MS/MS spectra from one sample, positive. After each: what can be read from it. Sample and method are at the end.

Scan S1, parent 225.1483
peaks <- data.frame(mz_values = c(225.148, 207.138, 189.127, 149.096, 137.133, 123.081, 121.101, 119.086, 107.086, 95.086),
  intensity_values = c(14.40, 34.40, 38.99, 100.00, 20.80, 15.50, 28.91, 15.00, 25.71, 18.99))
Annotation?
Ion C13H21O3+, likely [M+H]+ of C13H20O3; structure open. Estimated probability 0.86. Energy setting: 27.5.
Peak assignments: 95.086 = C7H11+ (loss of C6H10O3); 107.086 = C8H11+ (loss of C5H10O3); 119.086 = C9H11+ (loss of C4H10O3); 121.101 = C9H13+ (loss of C4H8O3); 123.081 = C8H11O+ (loss of C5H10O2); 137.133 = C10H17+ (loss of C3H4O3); 149.096 = C10H13O+ (loss of C3H8O2); 189.127 = C13H17O+ (loss of 2 H2O); 207.138 = C13H19O2+ (loss of H2O); 225.148 = precursor

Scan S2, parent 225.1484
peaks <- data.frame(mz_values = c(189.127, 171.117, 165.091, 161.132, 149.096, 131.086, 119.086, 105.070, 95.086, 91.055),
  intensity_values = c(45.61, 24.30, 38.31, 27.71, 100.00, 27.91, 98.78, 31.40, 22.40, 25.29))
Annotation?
Ion C13H21O3+, likely [M+H]+ of C13H20O3; structure open. Estimated probability 0.91. Energy setting: 27.5.
Peak assignments: 91.055 = C7H7+ (loss of C6H14O3); 95.086 = C7H11+ (loss of C6H10O3); 105.070 = C8H9+ (loss of C5H12O3); 119.086 = C9H11+ (loss of C4H10O3); 131.086 = C10H11+ (loss of C3H10O3); 149.096 = C10H13O+ (loss of C3H8O2); 161.132 = C12H17+ (loss of CH2O2 + H2O); 165.091 = C10H13O2+ (loss of C3H8O); 171.117 = C13H15+ (loss of 3 H2O); 189.127 = C13H17O+ (loss of 2 H2O)

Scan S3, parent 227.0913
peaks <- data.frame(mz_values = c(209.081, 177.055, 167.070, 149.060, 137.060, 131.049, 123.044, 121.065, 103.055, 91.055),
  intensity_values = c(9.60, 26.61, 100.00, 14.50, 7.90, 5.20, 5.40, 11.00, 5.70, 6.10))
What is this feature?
Ion C11H15O5+, likely [M+H]+ of C11H14O5; structure open. Estimated probability 0.96. Energy setting: 27.5.
Peak assignments: 91.055 = C7H7+ (loss of C4H8O5); 103.055 = C8H7+ (loss of C3H8O5); 121.065 = C8H9O+ (loss of C3H6O4); 123.044 = C7H7O2+ (loss of C4H8O3); 131.049 = C9H7O+ (loss of C2H8O4); 137.060 = C8H9O2+ (loss of C3H6O3); 149.060 = C9H9O2+ (loss of C2H6O3); 167.070 = C9H11O3+ (loss of C2H4O2); 177.055 = C10H9O3+ (loss of CH6O2); 209.081 = C11H13O4+ (loss of H2O)

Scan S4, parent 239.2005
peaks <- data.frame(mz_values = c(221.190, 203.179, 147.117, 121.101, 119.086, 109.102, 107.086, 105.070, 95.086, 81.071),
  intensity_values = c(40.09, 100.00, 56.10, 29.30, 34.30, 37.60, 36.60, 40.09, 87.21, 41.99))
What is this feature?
Ion C15H27O2+, likely [M+H]+ of C15H26O2; structure open. Class: Prenol lipids. Estimated probability 0.95. Energy setting: 27.5.
Peak assignments: 81.071 = C6H9+ (loss of C9H18O2); 95.086 = C7H11+ (loss of C8H16O2); 105.070 = C8H9+ (loss of C7H18O2); 107.086 = C8H11+ (loss of C7H16O2); 109.102 = C8H13+ (loss of C7H14O2); 119.086 = C9H11+ (loss of C6H16O2); 121.101 = C9H13+ (loss of C6H14O2); 203.179 = C15H23+ (loss of 2 H2O); 221.190 = C15H25O+ (loss of H2O)

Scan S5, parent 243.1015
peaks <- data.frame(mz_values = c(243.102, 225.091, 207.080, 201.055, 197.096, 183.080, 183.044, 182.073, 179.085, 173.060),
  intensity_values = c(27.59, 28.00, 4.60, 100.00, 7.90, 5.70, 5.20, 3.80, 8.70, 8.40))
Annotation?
The ion is C15H15O3+. Estimated probability 1.00. Energy setting: 27.5.
Peak assignments: 173.060 = C11H9O2+ (loss of C4H6O); 179.085 = C14H11+ (loss of CH2O2 + H2O); 183.044 = C12H7O2+ (loss of C3H8O); 183.080 = C13H11O+ (loss of C2H4O2); 197.096 = C14H13O+ (loss of CH2O2); 201.055 = C12H9O3+ (loss of C3H6); 207.080 = C15H11O+ (loss of 2 H2O); 225.091 = C15H13O2+ (loss of H2O); 243.102 = precursor

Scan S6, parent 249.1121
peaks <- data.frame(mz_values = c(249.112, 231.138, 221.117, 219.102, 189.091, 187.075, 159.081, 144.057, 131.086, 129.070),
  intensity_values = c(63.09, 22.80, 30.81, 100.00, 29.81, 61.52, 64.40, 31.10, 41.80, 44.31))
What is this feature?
The ion is C14H17O4+. Estimated probability 1.00. Energy setting: 27.5.
Peak assignments: 129.070 = C10H9+ (loss of C4H8O4); 131.086 = C10H11+ (loss of C4H6O4); 144.057 = C10H8O+•; 159.081 = C11H11O+ (loss of C3H6O3); 187.075 = C12H11O2+ (loss of C2H6O2); 189.091 = C12H13O2+ (loss of C2H4O2); 219.102 = C13H15O3+ (loss of CH2O); 221.117 = C13H17O3+ (loss of CO); 249.112 = precursor

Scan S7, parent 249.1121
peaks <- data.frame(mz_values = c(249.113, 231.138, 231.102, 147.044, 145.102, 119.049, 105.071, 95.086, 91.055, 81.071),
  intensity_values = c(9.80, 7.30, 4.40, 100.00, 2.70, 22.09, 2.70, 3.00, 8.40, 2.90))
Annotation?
The ion is C14H17O4+. Class: Cinnamic acids and derivatives. Estimated probability 0.99. Energy setting: 27.5.
Peak assignments: 91.055 = C7H7+ (loss of C7H10O4); 119.049 = C8H7O+ (loss of C6H10O3); 147.044 = C9H7O2+ (loss of C5H10O2); 231.102 = C14H15O3+ (loss of H2O); 249.113 = precursor

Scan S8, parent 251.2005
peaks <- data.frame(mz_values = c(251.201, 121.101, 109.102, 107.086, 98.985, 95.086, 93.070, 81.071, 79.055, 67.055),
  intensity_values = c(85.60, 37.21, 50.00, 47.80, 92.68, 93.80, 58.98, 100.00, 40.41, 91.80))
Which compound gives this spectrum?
The ion is C16H27O2+. Class: Fatty Acyls. Estimated probability 1.00. Energy setting: 27.5.
Peak assignments: 67.055 = C5H7+ (loss of C11H20O2); 79.055 = C6H7+ (loss of C10H20O2); 81.071 = C6H9+ (loss of C10H18O2); 93.070 = C7H9+ (loss of C9H18O2); 95.086 = C7H11+ (loss of C9H16O2); 107.086 = C8H11+ (loss of C8H16O2); 109.102 = C8H13+ (loss of C8H14O2); 121.101 = C9H13+ (loss of C7H14O2); 251.201 = precursor

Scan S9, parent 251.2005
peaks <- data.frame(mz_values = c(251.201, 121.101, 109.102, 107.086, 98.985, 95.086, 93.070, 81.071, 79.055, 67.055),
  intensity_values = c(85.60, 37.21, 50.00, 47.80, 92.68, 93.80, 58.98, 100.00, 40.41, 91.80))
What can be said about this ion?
The ion is C16H27O2+. Class: Fatty Acyls. Estimated probability 1.00. Energy setting: 27.5.
Peak assignments: 67.055 = C5H7+ (loss of C11H20O2); 79.055 = C6H7+ (loss of C10H20O2); 81.071 = C6H9+ (loss of C10H18O2); 93.070 = C7H9+ (loss of C9H18O2); 95.086 = C7H11+ (loss of C9H16O2); 107.086 = C8H11+ (loss of C8H16O2); 109.102 = C8H13+ (loss of C8H14O2); 121.101 = C9H13+ (loss of C7H14O2); 251.201 = precursor

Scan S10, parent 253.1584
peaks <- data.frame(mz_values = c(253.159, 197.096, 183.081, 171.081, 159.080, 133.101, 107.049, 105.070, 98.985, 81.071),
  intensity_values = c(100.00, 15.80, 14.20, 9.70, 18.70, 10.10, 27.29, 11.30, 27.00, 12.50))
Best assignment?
The ion is C18H21O+. Estimated probability 0.99. Energy setting: 27.5.
Peak assignments: 81.071 = C6H9+ (loss of C12H12O); 105.070 = C8H9+ (loss of C10H12O); 107.049 = C7H7O+ (loss of C11H14); 133.101 = C10H13+ (loss of C8H8O); 159.080 = C11H11O+ (loss of C7H10); 171.081 = C12H11O+ (loss of C6H10); 183.081 = C13H11O+ (loss of C5H10); 197.096 = C14H13O+ (loss of C4H8); 253.159 = precursor

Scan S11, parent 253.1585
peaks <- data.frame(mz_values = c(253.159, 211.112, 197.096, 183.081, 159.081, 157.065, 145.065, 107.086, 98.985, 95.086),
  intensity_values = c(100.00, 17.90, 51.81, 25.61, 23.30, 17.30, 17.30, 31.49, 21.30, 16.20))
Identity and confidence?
The ion is C18H21O+. Estimated probability 1.00. Energy setting: 27.5.
Peak assignments: 95.086 = C7H11+ (loss of C11H10O); 107.086 = C8H11+ (loss of C10H10O); 145.065 = C10H9O+ (loss of C8H12); 157.065 = C11H9O+ (loss of C7H12); 159.081 = C11H11O+ (loss of C7H10); 183.081 = C13H11O+ (loss of C5H10); 197.096 = C14H13O+ (loss of C4H8); 211.112 = C15H15O+ (loss of C3H6); 253.159 = precursor

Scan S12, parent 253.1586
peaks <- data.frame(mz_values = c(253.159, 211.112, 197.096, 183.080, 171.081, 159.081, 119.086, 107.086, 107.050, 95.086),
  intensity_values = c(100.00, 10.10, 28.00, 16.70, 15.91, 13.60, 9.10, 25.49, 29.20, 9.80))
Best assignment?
The ion is C18H21O+. Estimated probability 0.99. Energy setting: 27.5.
Peak assignments: 95.086 = C7H11+ (loss of C11H10O); 107.050 = C7H7O+ (loss of C11H14); 107.086 = C8H11+ (loss of C10H10O); 119.086 = C9H11+ (loss of C9H10O); 159.081 = C11H11O+ (loss of C7H10); 171.081 = C12H11O+ (loss of C6H10); 183.080 = C13H11O+ (loss of C5H10); 197.096 = C14H13O+ (loss of C4H8); 211.112 = C15H15O+ (loss of C3H6); 253.159 = precursor

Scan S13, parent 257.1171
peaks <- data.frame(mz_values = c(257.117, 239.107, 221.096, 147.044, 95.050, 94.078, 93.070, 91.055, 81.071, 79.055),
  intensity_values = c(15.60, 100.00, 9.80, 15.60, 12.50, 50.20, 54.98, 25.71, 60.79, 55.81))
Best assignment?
The ion is C16H17O3+. Estimated probability 0.99. Energy setting: 27.5.
Peak assignments: 79.055 = C6H7+ (loss of C10H10O3); 81.071 = C6H9+ (loss of C10H8O3); 91.055 = C7H7+ (loss of C9H10O3); 93.070 = C7H9+ (loss of C9H8O3); 95.050 = C6H7O+ (loss of C10H10O2); 147.044 = C9H7O2+ (loss of C7H10O); 221.096 = C16H13O+ (loss of 2 H2O); 239.107 = C16H15O2+ (loss of H2O); 257.117 = precursor

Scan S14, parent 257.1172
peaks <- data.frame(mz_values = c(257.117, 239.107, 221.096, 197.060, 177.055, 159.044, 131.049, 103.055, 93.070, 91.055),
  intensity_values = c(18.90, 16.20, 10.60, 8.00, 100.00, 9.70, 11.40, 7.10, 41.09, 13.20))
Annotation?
The ion is C16H17O3+. Estimated probability 1.00. Energy setting: 27.5.
Peak assignments: 91.055 = C7H7+ (loss of C9H10O3); 93.070 = C7H9+ (loss of C9H8O3); 103.055 = C8H7+ (loss of C8H10O3); 131.049 = C9H7O+ (loss of C7H10O2); 159.044 = C10H7O2+ (loss of C6H10O); 177.055 = C10H9O3+ (loss of C6H8); 197.060 = C13H9O2+ (loss of C3H8O); 221.096 = C16H13O+ (loss of 2 H2O); 239.107 = C16H15O2+ (loss of H2O); 257.117 = precursor

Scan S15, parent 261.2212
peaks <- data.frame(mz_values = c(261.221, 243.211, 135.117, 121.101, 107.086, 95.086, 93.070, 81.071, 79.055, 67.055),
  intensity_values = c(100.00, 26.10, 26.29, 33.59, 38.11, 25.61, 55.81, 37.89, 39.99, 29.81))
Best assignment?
The ion is C18H29O+. Estimated probability 1.00. Energy setting: 27.5.
Peak assignments: 67.055 = C5H7+ (loss of C13H22O); 79.055 = C6H7+ (loss of C12H22O); 81.071 = C6H9+ (loss of C12H20O); 93.070 = C7H9+ (loss of C11H20O); 95.086 = C7H11+ (loss of C11H18O); 107.086 = C8H11+ (loss of C10H18O); 121.101 = C9H13+ (loss of C9H16O); 135.117 = C10H15+ (loss of C8H14O); 243.211 = C18H27+ (loss of H2O); 261.221 = precursor

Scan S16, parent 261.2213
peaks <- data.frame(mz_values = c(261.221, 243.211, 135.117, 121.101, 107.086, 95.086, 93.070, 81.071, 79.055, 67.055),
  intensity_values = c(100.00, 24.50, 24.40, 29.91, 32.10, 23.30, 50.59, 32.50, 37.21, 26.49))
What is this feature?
The ion is C18H29O+. Estimated probability 1.00. Energy setting: 27.5.
Peak assignments: 67.055 = C5H7+ (loss of C13H22O); 79.055 = C6H7+ (loss of C12H22O); 81.071 = C6H9+ (loss of C12H20O); 93.070 = C7H9+ (loss of C11H20O); 95.086 = C7H11+ (loss of C11H18O); 107.086 = C8H11+ (loss of C10H18O); 121.101 = C9H13+ (loss of C9H16O); 135.117 = C10H15+ (loss of C8H14O); 243.211 = C18H27+ (loss of H2O); 261.221 = precursor

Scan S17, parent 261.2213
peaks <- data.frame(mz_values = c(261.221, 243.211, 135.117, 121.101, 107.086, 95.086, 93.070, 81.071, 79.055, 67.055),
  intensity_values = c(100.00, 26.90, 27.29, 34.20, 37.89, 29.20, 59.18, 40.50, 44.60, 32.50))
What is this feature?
The ion is C18H29O+. Estimated probability 1.00. Energy setting: 27.5.
Peak assignments: 67.055 = C5H7+ (loss of C13H22O); 79.055 = C6H7+ (loss of C12H22O); 81.071 = C6H9+ (loss of C12H20O); 93.070 = C7H9+ (loss of C11H20O); 95.086 = C7H11+ (loss of C11H18O); 107.086 = C8H11+ (loss of C10H18O); 121.101 = C9H13+ (loss of C9H16O); 135.117 = C10H15+ (loss of C8H14O); 243.211 = C18H27+ (loss of H2O); 261.221 = precursor

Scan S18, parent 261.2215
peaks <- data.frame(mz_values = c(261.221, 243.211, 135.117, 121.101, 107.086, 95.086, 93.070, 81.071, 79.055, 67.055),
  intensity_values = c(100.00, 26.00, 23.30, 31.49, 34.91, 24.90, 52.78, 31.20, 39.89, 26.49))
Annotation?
The ion is C18H29O+. Estimated probability 1.00. Energy setting: 27.5.
Peak assignments: 67.055 = C5H7+ (loss of C13H22O); 79.055 = C6H7+ (loss of C12H22O); 81.071 = C6H9+ (loss of C12H20O); 93.070 = C7H9+ (loss of C11H20O); 95.086 = C7H11+ (loss of C11H18O); 107.086 = C8H11+ (loss of C10H18O); 121.101 = C9H13+ (loss of C9H16O); 135.117 = C10H15+ (loss of C8H14O); 243.211 = C18H27+ (loss of H2O); 261.221 = precursor

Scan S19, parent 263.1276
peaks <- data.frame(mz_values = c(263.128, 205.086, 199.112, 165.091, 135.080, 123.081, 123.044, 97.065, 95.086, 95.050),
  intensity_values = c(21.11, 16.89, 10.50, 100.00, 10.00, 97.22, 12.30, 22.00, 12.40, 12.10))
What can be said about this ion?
The ion is C15H19O4+. Estimated probability 0.99. Energy setting: 27.5.
Peak assignments: 95.050 = C6H7O+ (loss of C9H12O3); 95.086 = C7H11+ (loss of C8H8O4); 97.065 = C6H9O+ (loss of C9H10O3); 123.044 = C7H7O2+ (loss of C8H12O2); 123.081 = C8H11O+ (loss of C7H8O3); 135.080 = C9H11O+ (loss of C6H8O3); 165.091 = C10H13O2+ (loss of C5H6O2); 199.112 = C14H15O+ (loss of CH2O2 + H2O); 205.086 = C12H13O3+ (loss of C3H6O); 263.128 = precursor

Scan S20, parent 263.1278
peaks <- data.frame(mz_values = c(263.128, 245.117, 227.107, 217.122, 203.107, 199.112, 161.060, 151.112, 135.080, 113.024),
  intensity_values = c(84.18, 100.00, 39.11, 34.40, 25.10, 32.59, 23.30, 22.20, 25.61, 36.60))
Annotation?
Ion C15H19O4+, likely [M+H]+ of C15H18O4; structure open. Estimated probability 0.82. Energy setting: 27.5.
Peak assignments: 113.024 = C5H5O3+ (loss of C10H14O); 135.080 = C9H11O+ (loss of C6H8O3); 151.112 = C10H15O+ (loss of C5H4O3); 161.060 = C10H9O2+ (loss of C5H10O2); 199.112 = C14H15O+ (loss of CH2O2 + H2O); 203.107 = C13H15O2+ (loss of C2H4O2); 217.122 = C14H17O2+ (loss of CH2O2); 227.107 = C15H15O2+ (loss of 2 H2O); 245.117 = C15H17O3+ (loss of H2O); 263.128 = precursor

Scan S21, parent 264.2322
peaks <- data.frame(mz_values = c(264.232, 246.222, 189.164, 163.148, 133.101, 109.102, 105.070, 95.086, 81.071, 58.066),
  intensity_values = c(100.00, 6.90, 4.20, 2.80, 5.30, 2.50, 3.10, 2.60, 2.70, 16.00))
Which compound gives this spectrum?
The ion is C17H30NO+. Estimated probability 1.00. Energy setting: 27.5.
Peak assignments: 58.066 = C3H8N+; 81.071 = C6H9+ (loss of C11H21NO); 95.086 = C7H11+ (loss of C10H19NO); 105.070 = C8H9+ (loss of C9H21NO); 109.102 = C8H13+ (loss of C9H17NO); 133.101 = C10H13+ (loss of C7H17NO); 163.148 = C12H19+ (loss of C5H11NO); 189.164 = C14H21+ (loss of C3H9NO); 246.222 = C17H28N+ (loss of H2O); 264.232 = precursor

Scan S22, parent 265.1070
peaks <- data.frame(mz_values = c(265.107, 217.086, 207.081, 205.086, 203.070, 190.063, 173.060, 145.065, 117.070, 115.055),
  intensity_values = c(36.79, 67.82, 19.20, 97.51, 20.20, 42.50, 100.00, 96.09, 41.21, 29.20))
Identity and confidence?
The ion is C14H17O5+. Estimated probability 1.00. Energy setting: 27.5.
Peak assignments: 115.055 = C9H7+ (loss of C5H10O5); 117.070 = C9H9+ (loss of C5H8O5); 145.065 = C10H9O+ (loss of C4H8O4); 173.060 = C11H9O2+ (loss of C3H8O3); 190.063 = C11H10O3+•; 203.070 = C12H11O3+ (loss of C2H6O2); 205.086 = C12H13O3+ (loss of C2H4O2); 217.086 = C13H13O3+ (loss of CH4O2); 265.107 = precursor

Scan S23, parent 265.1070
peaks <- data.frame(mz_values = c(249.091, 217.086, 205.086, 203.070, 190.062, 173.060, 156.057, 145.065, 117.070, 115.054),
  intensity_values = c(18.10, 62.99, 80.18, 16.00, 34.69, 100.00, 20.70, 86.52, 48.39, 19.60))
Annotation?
The ion is C14H17O5+. Estimated probability 1.00. Energy setting: 27.5.
Peak assignments: 115.054 = C9H7+ (loss of C5H10O5); 117.070 = C9H9+ (loss of C5H8O5); 145.065 = C10H9O+ (loss of C4H8O4); 156.057 = C11H8O+•; 173.060 = C11H9O2+ (loss of C3H8O3); 190.062 = C11H10O3+•; 203.070 = C12H11O3+ (loss of C2H6O2); 205.086 = C12H13O3+ (loss of C2H4O2); 217.086 = C13H13O3+ (loss of CH4O2)

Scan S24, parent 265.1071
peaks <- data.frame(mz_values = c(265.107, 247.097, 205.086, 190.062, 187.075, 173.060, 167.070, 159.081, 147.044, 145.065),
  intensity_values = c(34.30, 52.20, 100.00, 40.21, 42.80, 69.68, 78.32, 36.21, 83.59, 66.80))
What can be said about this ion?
The ion is C14H17O5+. Estimated probability 0.99. Energy setting: 27.5.
Peak assignments: 145.065 = C10H9O+ (loss of C4H8O4); 147.044 = C9H7O2+ (loss of C5H10O3); 159.081 = C11H11O+ (loss of C3H6O4); 167.070 = C9H11O3+ (loss of C5H6O2); 173.060 = C11H9O2+ (loss of C3H8O3); 187.075 = C12H11O2+ (loss of C2H6O3); 190.062 = C11H10O3+•; 205.086 = C12H13O3+ (loss of C2H4O2); 247.097 = C14H15O4+ (loss of H2O); 265.107 = precursor

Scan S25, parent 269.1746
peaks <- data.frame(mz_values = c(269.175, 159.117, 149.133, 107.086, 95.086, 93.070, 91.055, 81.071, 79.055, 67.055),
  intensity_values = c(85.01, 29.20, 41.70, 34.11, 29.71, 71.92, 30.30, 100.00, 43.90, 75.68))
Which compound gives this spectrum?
The ion is C15H25O4+. Estimated probability 1.00. Energy setting: 27.5.
Peak assignments: 67.055 = C5H7+; 79.055 = C6H7+ (loss of C9H18O4); 81.071 = C6H9+ (loss of C9H16O4); 91.055 = C7H7+ (loss of C8H18O4); 93.070 = C7H9+ (loss of C8H16O4); 95.086 = C7H11+ (loss of C8H14O4); 107.086 = C8H11+ (loss of C7H14O4); 149.133 = C11H17+ (loss of C4H8O4); 159.117 = C12H15+ (loss of C3H10O4); 269.175 = precursor

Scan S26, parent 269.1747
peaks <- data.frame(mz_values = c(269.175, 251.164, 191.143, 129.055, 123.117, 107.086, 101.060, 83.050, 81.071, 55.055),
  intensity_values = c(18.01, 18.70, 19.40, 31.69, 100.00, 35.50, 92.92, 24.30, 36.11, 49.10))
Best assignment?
The ion is C15H25O4+. Estimated probability 0.99. Energy setting: 27.5.
Peak assignments: 55.055 = C4H7+; 81.071 = C6H9+ (loss of C9H16O4); 83.050 = C5H7O+ (loss of C10H18O3); 101.060 = C5H9O2+ (loss of C10H16O2); 107.086 = C8H11+ (loss of C7H14O4); 123.117 = C9H15+ (loss of C6H10O4); 129.055 = C6H9O3+ (loss of C9H16O); 191.143 = C13H19O+ (loss of C2H6O3); 251.164 = C15H23O3+ (loss of H2O); 269.175 = precursor

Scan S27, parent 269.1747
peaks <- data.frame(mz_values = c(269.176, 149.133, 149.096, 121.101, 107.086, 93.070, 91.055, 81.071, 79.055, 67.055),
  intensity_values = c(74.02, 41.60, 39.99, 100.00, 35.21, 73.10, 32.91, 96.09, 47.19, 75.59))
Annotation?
The ion is C15H25O4+. Estimated probability 1.00. Energy setting: 27.5.
Peak assignments: 67.055 = C5H7+; 79.055 = C6H7+ (loss of C9H18O4); 81.071 = C6H9+ (loss of C9H16O4); 91.055 = C7H7+ (loss of C8H18O4); 93.070 = C7H9+ (loss of C8H16O4); 107.086 = C8H11+ (loss of C7H14O4); 121.101 = C9H13+ (loss of C6H12O4); 149.096 = C10H13O+ (loss of C5H12O3); 149.133 = C11H17+ (loss of C4H8O4); 269.176 = precursor

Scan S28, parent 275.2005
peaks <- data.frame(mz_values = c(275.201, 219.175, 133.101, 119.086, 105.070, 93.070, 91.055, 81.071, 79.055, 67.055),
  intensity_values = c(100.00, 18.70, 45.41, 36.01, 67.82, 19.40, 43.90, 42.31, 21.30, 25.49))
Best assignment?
The ion is C18H27O2+. Class: Fatty Acyls. Estimated probability 1.00. Energy setting: 27.5.
Peak assignments: 67.055 = C5H7+; 79.055 = C6H7+ (loss of C12H20O2); 81.071 = C6H9+ (loss of C12H18O2); 91.055 = C7H7+ (loss of C11H20O2); 93.070 = C7H9+ (loss of C11H18O2); 105.070 = C8H9+ (loss of C10H18O2); 119.086 = C9H11+ (loss of C9H16O2); 133.101 = C10H13+ (loss of C8H14O2); 219.175 = C15H23O+ (loss of C3H4O); 275.201 = precursor

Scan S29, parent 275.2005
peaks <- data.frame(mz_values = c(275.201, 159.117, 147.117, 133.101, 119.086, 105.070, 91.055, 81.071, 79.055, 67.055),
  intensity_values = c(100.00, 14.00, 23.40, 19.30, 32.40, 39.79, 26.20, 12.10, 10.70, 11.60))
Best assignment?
The ion is C18H27O2+. Estimated probability 1.00. Energy setting: 27.5.
Peak assignments: 67.055 = C5H7+; 79.055 = C6H7+ (loss of C12H20O2); 81.071 = C6H9+ (loss of C12H18O2); 91.055 = C7H7+ (loss of C11H20O2); 105.070 = C8H9+ (loss of C10H18O2); 119.086 = C9H11+ (loss of C9H16O2); 133.101 = C10H13+ (loss of C8H14O2); 147.117 = C11H15+ (loss of C7H12O2); 159.117 = C12H15+ (loss of C6H12O2); 275.201 = precursor

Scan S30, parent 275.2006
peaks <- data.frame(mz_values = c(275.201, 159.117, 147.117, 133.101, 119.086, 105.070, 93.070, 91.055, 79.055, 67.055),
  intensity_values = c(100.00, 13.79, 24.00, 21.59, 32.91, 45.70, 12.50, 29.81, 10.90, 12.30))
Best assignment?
The ion is C18H27O2+. Class: Fatty Acyls. Estimated probability 1.00. Energy setting: 27.5.
Peak assignments: 67.055 = C5H7+; 79.055 = C6H7+ (loss of C12H20O2); 91.055 = C7H7+ (loss of C11H20O2); 93.070 = C7H9+ (loss of C11H18O2); 105.070 = C8H9+ (loss of C10H18O2); 119.086 = C9H11+ (loss of C9H16O2); 133.101 = C10H13+ (loss of C8H14O2); 147.117 = C11H15+ (loss of C7H12O2); 159.117 = C12H15+ (loss of C6H12O2); 275.201 = precursor

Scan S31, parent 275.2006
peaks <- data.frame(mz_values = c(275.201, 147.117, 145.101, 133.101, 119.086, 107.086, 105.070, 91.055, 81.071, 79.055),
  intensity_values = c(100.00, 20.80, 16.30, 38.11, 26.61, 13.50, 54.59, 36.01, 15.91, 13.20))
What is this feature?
The ion is C18H27O2+. Class: Fatty Acyls. Estimated probability 1.00. Energy setting: 27.5.
Peak assignments: 79.055 = C6H7+ (loss of C12H20O2); 81.071 = C6H9+ (loss of C12H18O2); 91.055 = C7H7+ (loss of C11H20O2); 105.070 = C8H9+ (loss of C10H18O2); 107.086 = C8H11+ (loss of C10H16O2); 119.086 = C9H11+ (loss of C9H16O2); 133.101 = C10H13+ (loss of C8H14O2); 145.101 = C11H13+ (loss of C7H14O2); 147.117 = C11H15+ (loss of C7H12O2); 275.201 = precursor

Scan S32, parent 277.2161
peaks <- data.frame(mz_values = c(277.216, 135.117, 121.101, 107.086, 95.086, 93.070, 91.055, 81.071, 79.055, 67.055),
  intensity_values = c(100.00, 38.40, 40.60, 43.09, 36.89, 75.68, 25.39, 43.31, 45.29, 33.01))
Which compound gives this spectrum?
The ion is C18H29O2+. Estimated probability 1.00. Energy setting: 27.5.
Peak assignments: 67.055 = C5H7+; 79.055 = C6H7+ (loss of C12H22O2); 81.071 = C6H9+ (loss of C12H20O2); 91.055 = C7H7+ (loss of C11H22O2); 93.070 = C7H9+ (loss of C11H20O2); 95.086 = C7H11+ (loss of C11H18O2); 107.086 = C8H11+ (loss of C10H18O2); 121.101 = C9H13+ (loss of C9H16O2); 135.117 = C10H15+ (loss of C8H14O2); 277.216 = precursor

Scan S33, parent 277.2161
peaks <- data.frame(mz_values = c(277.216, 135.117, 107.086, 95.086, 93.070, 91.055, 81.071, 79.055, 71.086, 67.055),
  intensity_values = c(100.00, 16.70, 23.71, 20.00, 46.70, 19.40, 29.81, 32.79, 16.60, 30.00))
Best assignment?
The ion is C18H29O2+. Estimated probability 1.00. Energy setting: 27.5.
Peak assignments: 67.055 = C5H7+; 71.086 = C5H11+; 79.055 = C6H7+ (loss of C12H22O2); 81.071 = C6H9+ (loss of C12H20O2); 91.055 = C7H7+ (loss of C11H22O2); 93.070 = C7H9+ (loss of C11H20O2); 95.086 = C7H11+ (loss of C11H18O2); 107.086 = C8H11+ (loss of C10H18O2); 135.117 = C10H15+ (loss of C8H14O2); 277.216 = precursor

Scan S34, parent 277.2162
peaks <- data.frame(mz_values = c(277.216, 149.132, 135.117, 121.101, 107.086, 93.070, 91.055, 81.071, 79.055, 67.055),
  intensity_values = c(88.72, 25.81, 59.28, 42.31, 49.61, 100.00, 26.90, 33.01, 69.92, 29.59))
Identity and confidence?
The ion is C18H29O2+. Estimated probability 1.00. Energy setting: 27.5.
Peak assignments: 67.055 = C5H7+; 79.055 = C6H7+ (loss of C12H22O2); 81.071 = C6H9+ (loss of C12H20O2); 91.055 = C7H7+ (loss of C11H22O2); 93.070 = C7H9+ (loss of C11H20O2); 107.086 = C8H11+ (loss of C10H18O2); 121.101 = C9H13+ (loss of C9H16O2); 135.117 = C10H15+ (loss of C8H14O2); 149.132 = C11H17+ (loss of C7H12O2); 277.216 = precursor

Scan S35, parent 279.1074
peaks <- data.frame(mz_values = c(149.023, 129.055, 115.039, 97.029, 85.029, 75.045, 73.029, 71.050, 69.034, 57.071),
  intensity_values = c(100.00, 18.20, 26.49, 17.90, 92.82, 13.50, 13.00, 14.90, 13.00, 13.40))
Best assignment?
The ion is C11H19O8+. Class: Organooxygen compounds. Estimated probability 0.99. Energy setting: 27.5.
Candidates for C11H20O9 [M+H-H2O]+, with the chance of each: CC1OC(OC2C(O)OCC(O)C2O)C(O)C(O)C1O 0.10; not listed 0.90
Peak assignments: 57.071 = C4H9+; 69.034 = C4H5O+; 71.050 = C4H7O+; 73.029 = C3H5O2+; 75.045 = C3H7O2+; 85.029 = C4H5O2+ (loss of C7H14O6); 97.029 = C5H5O2+ (loss of C6H14O6); 115.039 = C5H7O3+ (loss of C6H12O5); 129.055 = C6H9O3+ (loss of C5H10O5); 149.023 = C8H5O3+ (loss of C3H14O5)

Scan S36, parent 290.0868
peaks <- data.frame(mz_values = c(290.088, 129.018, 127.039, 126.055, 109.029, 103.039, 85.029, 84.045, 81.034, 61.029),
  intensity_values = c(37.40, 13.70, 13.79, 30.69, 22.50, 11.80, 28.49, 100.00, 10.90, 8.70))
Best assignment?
The ion is C11H16NO8+. Estimated probability 0.98. Energy setting: 27.5.
Peak assignments: 61.029 = C2H5O2+; 81.034 = C5H5O+; 84.045 = C4H6NO+; 85.029 = C4H5O2+; 103.039 = C4H7O3+ (loss of C7H9NO5); 109.029 = C6H5O2+ (loss of C5H11NO6); 126.055 = C6H8NO2+ (loss of C5H8O6); 127.039 = C6H7O3+ (loss of C5H9NO5); 129.018 = C5H5O4+ (loss of C6H11NO4); 290.088 = precursor

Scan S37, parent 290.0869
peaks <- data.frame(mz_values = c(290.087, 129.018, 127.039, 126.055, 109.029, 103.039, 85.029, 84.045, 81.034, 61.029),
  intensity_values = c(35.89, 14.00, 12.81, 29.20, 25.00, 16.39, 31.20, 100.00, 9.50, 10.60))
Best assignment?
The ion is C11H16NO8+. Estimated probability 0.98. Energy setting: 27.5.
Peak assignments: 61.029 = C2H5O2+; 81.034 = C5H5O+; 84.045 = C4H6NO+; 85.029 = C4H5O2+; 103.039 = C4H7O3+ (loss of C7H9NO5); 109.029 = C6H5O2+ (loss of C5H11NO6); 126.055 = C6H8NO2+ (loss of C5H8O6); 127.039 = C6H7O3+ (loss of C5H9NO5); 129.018 = C5H5O4+ (loss of C6H11NO4); 290.087 = precursor

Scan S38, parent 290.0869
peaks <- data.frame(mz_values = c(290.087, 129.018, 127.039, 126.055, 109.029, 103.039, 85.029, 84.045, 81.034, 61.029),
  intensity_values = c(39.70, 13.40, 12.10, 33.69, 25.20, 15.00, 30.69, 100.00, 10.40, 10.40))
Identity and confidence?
The ion is C11H16NO8+. Estimated probability 0.98. Energy setting: 27.5.
Peak assignments: 61.029 = C2H5O2+; 81.034 = C5H5O+; 84.045 = C4H6NO+; 85.029 = C4H5O2+; 103.039 = C4H7O3+ (loss of C7H9NO5); 109.029 = C6H5O2+ (loss of C5H11NO6); 126.055 = C6H8NO2+ (loss of C5H8O6); 127.039 = C6H7O3+ (loss of C5H9NO5); 129.018 = C5H5O4+ (loss of C6H11NO4); 290.087 = precursor

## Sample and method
Species named by the depositors: Michelia maudiae
Instrument: Q Exactive
Study: Reference metabolome of Michelia maudiae, several tissues, redundant spectra removed
